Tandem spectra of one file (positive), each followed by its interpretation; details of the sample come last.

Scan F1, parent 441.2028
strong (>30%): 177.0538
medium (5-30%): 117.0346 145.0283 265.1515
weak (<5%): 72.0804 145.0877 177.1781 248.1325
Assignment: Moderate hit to Diferuloyl putrescine, COc1cc(C=CC(=O)NCCCCNC(=O)C=Cc2ccc(O)c(OC)c2)ccc1O; C24H28N2O6 as [M+H]+. The formula is firmer than the structure. Belongs to Benzenoids > Phenols. RT = 0.6 min.
Fragment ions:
- 145.0283 C9H5O2+
- 177.0538 C10H9O3+

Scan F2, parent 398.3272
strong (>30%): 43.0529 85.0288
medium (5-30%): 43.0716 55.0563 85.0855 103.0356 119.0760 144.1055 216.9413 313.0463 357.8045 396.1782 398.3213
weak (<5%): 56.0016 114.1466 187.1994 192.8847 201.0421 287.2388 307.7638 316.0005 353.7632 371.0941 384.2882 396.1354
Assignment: The ion is C23H44NO4+. Likely class: Fatty Acyls. (p = 0.92). RT = 1.3 min.
Fragment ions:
- 85.0288 C4H5O2+
- 398.3213 C23H44NO4+ precursor

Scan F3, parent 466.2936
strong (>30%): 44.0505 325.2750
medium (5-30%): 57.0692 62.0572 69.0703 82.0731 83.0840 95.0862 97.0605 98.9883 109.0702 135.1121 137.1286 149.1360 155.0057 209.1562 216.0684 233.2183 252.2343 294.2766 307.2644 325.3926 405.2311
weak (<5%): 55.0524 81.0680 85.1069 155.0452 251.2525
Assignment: Level 3: LPE 17:1 | C22H44NO7P | [M+H]+. The chain is known only by its carbons and double bonds. RT = 1.5 min.
Fragment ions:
- 57.0692 C4H9+
- 69.0703 C5H9+
- 95.0862 C7H11+

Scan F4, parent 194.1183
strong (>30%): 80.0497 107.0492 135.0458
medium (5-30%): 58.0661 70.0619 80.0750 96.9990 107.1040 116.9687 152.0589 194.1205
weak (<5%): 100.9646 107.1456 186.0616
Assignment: C11H16NO2+; most likely C11H15NO2 as [M+H]+. No structure assigned. (p = 0.90). RT = 1.6 min.
Fragment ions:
- 80.0497 C5H6N+
- 107.0492 C7H7O+ loss of C4H9NO

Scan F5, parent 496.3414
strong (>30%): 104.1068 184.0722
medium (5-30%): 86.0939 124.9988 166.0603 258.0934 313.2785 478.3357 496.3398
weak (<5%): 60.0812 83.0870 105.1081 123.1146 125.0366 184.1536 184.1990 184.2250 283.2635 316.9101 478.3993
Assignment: LPC 16:0, C24H50NO7P, [M+H]+; lysophosphatidylcholine by its class-specific fragments. The spectrum gives chain length, not branching or attachment site. RT = 1.6 min.
Fragment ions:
- 104.1068 C5H14NO+
- 124.9988 C2H6O4P+
- 184.0722 C5H15NO4P+
- 496.3398 C24H51NO7P+ precursor

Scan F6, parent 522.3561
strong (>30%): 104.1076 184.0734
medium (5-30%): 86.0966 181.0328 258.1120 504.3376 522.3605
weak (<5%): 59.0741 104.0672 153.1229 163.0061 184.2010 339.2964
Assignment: Lipid: LPC 18:1 (C26H52NO7P, [M+H]+). The chain is known only by its carbons and double bonds. RT = 1.7 min.
Fragment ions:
- 86.0966 C5H12N+
- 104.1076 C5H14NO+
- 184.0734 C5H15NO4P+
- 522.3605 C26H53NO7P+ precursor

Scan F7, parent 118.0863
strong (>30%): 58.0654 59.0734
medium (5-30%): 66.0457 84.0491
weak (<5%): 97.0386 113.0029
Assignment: The ion is C5H12NO2+. Likely class: Carboxylic acids and derivatives. (p = 1.00). RT = 2.0 min.
Fragment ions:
- 58.0654 C3H8N+ loss of C2H4O2

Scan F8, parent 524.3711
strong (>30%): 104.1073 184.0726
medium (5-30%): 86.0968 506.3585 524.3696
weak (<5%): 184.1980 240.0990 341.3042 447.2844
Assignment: lysophosphatidylcholine; LPC 18:0; C26H54NO7P; [M+H]+. RT = 2.4 min.
Fragment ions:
- 86.0968 C5H12N+
- 104.1073 C5H14NO+
- 184.0726 C5H15NO4P+
- 341.3042 C21H41O3+
- 447.2844 C23H44O6P+ loss of C3H11NO
- 506.3585 C26H53NO6P+ loss of H2O
- 524.3696 C26H55NO7P+ precursor

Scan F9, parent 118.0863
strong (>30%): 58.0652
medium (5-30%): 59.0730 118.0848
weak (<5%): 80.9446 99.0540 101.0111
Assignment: The ion is C5H12NO2+. (p = 1.00). RT = 2.4 min.
Fragment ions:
- 58.0652 C3H8N+ loss of C2H4O2
- 118.0848 C5H12NO2+ precursor

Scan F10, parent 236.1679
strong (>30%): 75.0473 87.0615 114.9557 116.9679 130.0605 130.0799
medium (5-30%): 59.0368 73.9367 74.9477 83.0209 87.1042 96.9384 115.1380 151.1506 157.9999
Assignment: No confident match or formula. RT = 3.1 min

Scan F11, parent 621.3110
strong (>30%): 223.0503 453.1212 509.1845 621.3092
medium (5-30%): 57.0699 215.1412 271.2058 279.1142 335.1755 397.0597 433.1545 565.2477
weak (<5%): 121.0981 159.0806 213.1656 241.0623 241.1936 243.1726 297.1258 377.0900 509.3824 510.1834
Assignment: C33H51O7P2+; most likely C33H50O7P2 as [M+H]+. No structure assigned. Likely class: Benzene and substituted derivatives. (p = 0.96). RT = 3.6 min.
Possible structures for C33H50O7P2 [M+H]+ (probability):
- CC(C)(C)c1ccc(OP2OCC3(CO2)COP(=O)(Oc2ccc(C(C)(C)C)cc2C(C)(C)C)OC3)c(C(C)(C)C)c1: 0.30
- CC(C)(C)c1ccc(OP2(=O)OCC3(CO2)COP(=O)(c2ccc(C(C)(C)C)cc2C(C)(C)C)OC3)c(C(C)(C)C)c1 (in silico): 0.04
- other: 0.66
Fragment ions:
- 57.0699 C4H9+
- 159.0806 C11H11O+
- 241.1936 C18H25+
- 271.2058 C19H27O+
- 279.1142 C15H20O3P+
- 397.0597 C17H19O7P2+
- 433.1545 C19H31O7P2+
- 453.1212 C21H27O7P2+
- 509.1845 C25H35O7P2+
- 565.2477 C29H43O7P2+ loss of C4H8
- 621.3092 C33H51O7P2+ precursor

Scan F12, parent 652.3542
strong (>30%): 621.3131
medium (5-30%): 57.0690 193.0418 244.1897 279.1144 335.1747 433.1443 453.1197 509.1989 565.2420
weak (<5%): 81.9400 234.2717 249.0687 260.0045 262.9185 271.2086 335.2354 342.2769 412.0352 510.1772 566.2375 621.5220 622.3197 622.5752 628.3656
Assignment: No annotation. RT = 3.7 min

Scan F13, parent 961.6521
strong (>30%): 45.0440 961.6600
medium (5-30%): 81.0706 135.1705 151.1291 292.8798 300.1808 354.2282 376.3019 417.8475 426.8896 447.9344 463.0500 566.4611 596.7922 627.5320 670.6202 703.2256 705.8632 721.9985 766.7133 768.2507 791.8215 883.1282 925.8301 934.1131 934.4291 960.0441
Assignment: No annotation. RT = 4.0 min

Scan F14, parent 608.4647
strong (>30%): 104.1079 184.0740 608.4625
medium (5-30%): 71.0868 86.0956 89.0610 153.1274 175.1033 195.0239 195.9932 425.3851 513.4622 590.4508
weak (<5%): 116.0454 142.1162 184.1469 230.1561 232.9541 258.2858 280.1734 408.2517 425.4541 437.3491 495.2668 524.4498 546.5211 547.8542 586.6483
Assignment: lysophosphatidylcholine; LPC 24:0; C32H66NO7P; [M+H]+. The spectrum gives chain length, not branching or attachment site. RT = 4.2 min.
Fragment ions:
- 86.0956 C5H12N+
- 153.1274 C10H17O+
- 590.4508 C32H65NO6P+ loss of H2O
- 608.4625 C32H67NO7P+ precursor

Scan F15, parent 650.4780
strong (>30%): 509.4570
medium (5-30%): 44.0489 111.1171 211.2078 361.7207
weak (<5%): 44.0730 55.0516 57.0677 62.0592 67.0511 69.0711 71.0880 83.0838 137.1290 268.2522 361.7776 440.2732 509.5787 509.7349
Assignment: Level 3: PE 29:0 | C34H68NO8P | [M+H]+. Only the total of carbons and double bonds is known. RT = 4.7 min.
Fragment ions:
- 44.0489 C2H6N+
- 111.1171 C8H15+
- 509.4570 C32H61O4+

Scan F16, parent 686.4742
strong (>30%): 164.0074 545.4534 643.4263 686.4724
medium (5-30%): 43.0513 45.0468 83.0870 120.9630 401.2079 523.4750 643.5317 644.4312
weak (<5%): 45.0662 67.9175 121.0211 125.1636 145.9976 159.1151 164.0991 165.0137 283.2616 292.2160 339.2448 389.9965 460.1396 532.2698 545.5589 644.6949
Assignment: PE 32:3, C37H68NO8P, [M+H]+; phosphatidylethanolamine by its class-specific fragments. Only the total of carbons and double bonds is known. RT = 5.0 min.
Fragment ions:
- 401.2079 C20H34O6P+
- 523.4750 C36H61NO+•
- 545.4534 C35H61O4+
- 686.4724 C37H69NO8P+ precursor

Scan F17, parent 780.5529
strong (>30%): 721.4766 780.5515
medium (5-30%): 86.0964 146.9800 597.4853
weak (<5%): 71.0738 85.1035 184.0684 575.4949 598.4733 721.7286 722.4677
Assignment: The ion is C42H80NNaO8P+. Likely class: Glycerophospholipids. (p = 0.99). RT = 5.1 min.
Fragment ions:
- 86.0964 C5H12N+
- 721.4766 C39H71NaO8P+ loss of C3H9N
- 780.5515 C42H80NNaO8P+ precursor

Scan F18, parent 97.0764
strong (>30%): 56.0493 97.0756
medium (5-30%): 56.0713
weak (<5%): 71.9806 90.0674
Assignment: The ion is C5H9N2+. (p = 0.98). RT = 5.3 min.
Fragment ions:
- 56.0493 C3H6N+ loss of C2H3N
- 97.0756 C5H9N2+ precursor

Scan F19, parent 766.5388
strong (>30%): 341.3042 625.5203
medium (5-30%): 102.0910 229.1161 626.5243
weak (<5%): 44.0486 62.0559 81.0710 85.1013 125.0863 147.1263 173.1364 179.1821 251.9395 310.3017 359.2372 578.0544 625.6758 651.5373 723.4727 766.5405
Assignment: Lipid: PE 38:5 (C43H76NO8P, [M+H]+). Sum composition; the individual chains are not resolved. RT = 5.4 min.
Fragment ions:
- 85.1013 C6H13+
- 102.0910 C5H12NO+
- 341.3042 C21H41O3+
- 625.5203 C41H69O4+
- 766.5405 C43H77NO8P+ precursor

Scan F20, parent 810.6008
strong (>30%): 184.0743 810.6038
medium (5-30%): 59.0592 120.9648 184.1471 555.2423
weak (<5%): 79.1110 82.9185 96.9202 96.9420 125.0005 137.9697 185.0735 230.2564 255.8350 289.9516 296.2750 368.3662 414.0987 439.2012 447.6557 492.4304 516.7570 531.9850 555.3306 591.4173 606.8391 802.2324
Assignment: PC 38:4, C46H84NO8P, [M+H]+; phosphatidylcholine by its class-specific fragments. Only the total of carbons and double bonds is known. RT = 5.6 min

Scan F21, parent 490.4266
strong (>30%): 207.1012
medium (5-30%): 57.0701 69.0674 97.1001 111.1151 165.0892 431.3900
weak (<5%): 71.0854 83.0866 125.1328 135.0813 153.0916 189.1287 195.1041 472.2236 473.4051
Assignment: Putatively alpha-TOCHOPHERYL ACETATE (C31H52O3, [M+NH4]+): CC(=O)Oc1c(C)c(C)c2c(c1C)CCC(C)(CCCC(C)CCCC(C)CCCC(C)C)O2 Chain, branch and double-bond positions are not determined. Belongs to Lipids and lipid-like molecules > Prenol lipids. RT = 5.8 min.
Fragment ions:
- 57.0701 C4H9+
- 71.0854 C5H11+
- 97.1001 C7H13+
- 125.1328 C9H17+
- 153.0916 C9H13O2+
- 207.1012 C12H15O3+

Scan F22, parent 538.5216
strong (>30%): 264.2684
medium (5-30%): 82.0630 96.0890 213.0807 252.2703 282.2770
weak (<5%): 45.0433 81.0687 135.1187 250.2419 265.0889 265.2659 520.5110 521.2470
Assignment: Cer 18:1;O2/16:0, C34H67NO3, [M+H]+; ceramide by its class-specific fragments. Double-bond positions are not determined. RT = 5.8 min.
Fragment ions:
- 264.2684 C18H34N+

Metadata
Source: Mus musculus
Study design: Stool and cecal contents from mice were compared across groups: germ free controls, mice humanized with microbiota from an alcoholic cirrhosis donor, and those also treated with Lactobacillus rhamnosus GG. The study asks how alcohol-associated microbiota and LGG affect gut metabolism.
Method: Q-TOF positive mode, MS/MS, CSH column
Project: Metabolomics Workbench ST000321 - GNPS - Effects of LGG on current drinkers gut metabolism
Keywords: Metabolomics Workbench, ST000321, Metabolomics
